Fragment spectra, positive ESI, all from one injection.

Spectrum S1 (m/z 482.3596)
104.107	999	C5H14NO+
184.073	786	C5H15NO4P+
482.361	691	C24H53NO6P+ precursor
58.066	239
327.289	193
86.097	133	C5H12N+
125.000	59	C2H6O4P+
105.111	55
328.294	50
60.082	46	C3H10N+
185.077	46
Annotation: Tentative: LPC O-16:0 (C24H52NO6P, [M+H]+). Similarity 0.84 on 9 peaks. Retention 681 s.

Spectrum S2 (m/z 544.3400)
485.263	999	C23H43NaO7P+ (C3H9N lost)
104.107	806	C5H14NO+
146.981	299	C2H5NaO4P+
184.073	297
486.266	291
544.338	263	C26H52NNaO7P+ precursor
261.036	250
98.985	211
86.097	137	C5H12N+
339.288	132	C19H40NaO3+
85.102	107
127.039	105
361.272	101
173.021	66
109.029	62
155.010	53
359.258	53
Annotation: C26H52NO7P, [M+Na]+: LPC 18:1 or an isomer (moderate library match). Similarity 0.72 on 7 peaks. Retention 672 s.

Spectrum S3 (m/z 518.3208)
104.107	999	C5H14NO+
459.240	595
146.982	308	C2H5NaO4P+
460.245	200
86.097	197	C5H12N+
313.274	133	C19H37O3+
92.107	84
168.078	32
Annotation: Lipid LPC 16:0 (C24H50NO7P, [M+Na]+), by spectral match. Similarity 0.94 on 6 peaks. Retention 676 s.

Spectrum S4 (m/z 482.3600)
104.107	999	C5H14NO+
184.073	888	C5H15NO4P+
482.361	734	C24H53NO6P+ precursor
58.066	240
327.289	209
86.097	130	C5H12N+
125.000	73	C2H6O4P+
328.293	54
185.077	49
105.111	46
60.082	42	C3H10N+
464.318	38
Annotation: Level 3: C24H52NO6P | [M+H]+ | LPC O-16:0 or isomer. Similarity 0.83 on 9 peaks. Retention 693 s.

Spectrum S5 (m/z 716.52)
575.503	999	C37H67O4+
691.438	961
576.506	404
707.407	222
688.930	121
708.404	90
699.924	72
691.936	65
688.434	41
183.137	40
109.102	36
591.379	35
692.442	34
121.102	33
Annotation: PE 34:2, C39H74NO8P, [M+H]+; phosphatidylethanolamine by its class-specific fragments. Retention 682 s.

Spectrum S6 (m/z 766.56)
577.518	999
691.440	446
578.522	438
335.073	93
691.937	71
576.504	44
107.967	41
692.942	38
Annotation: phosphatidylglycerol (or its isomer BMP); PG 34:1; C40H77O10P; [M+NH4]+. Retention 673 s.

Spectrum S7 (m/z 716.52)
575.503	999	C37H67O4+
576.505	369
691.436	335
707.399	74
237.222	50	C16H29O+
183.138	41	C11H19O2+
Annotation: Lipid: PE 34:2 (C39H74NO8P, [M+H]+). Only the total of carbons and double bonds is known. Retention 705 s.

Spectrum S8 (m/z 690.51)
549.487	999	C35H65O4+
550.492	400
183.138	207	C11H19O2+
107.086	135	C8H11+
121.101	119	C9H13+
99.081	118	C6H11O+
147.117	117	C11H15+
123.080	107	C8H11O+
223.169	104	C14H23O2+
155.106	102	C9H15O2+
351.184	91
109.101	87	C8H13+
369.196	87
135.117	87	C10H15+
149.132	86	C11H17+
97.065	84	C6H9O+
263.200	81
184.142	79
139.111	78	C9H15O+
395.211	76
329.105	76
191.143	75	C13H19O+
Annotation: Level 3: PE 32:1 | C37H72NO8P | [M+H]+. Retention 678 s.

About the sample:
Sample origin: Theonella swinhoei
Instrument: Q Exactive
Study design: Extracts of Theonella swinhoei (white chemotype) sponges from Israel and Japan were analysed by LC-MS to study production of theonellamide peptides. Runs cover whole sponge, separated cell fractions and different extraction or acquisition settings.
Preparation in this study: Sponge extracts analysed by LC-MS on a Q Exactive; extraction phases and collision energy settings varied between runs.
Title: Theonella swinhoei (white chemotype)
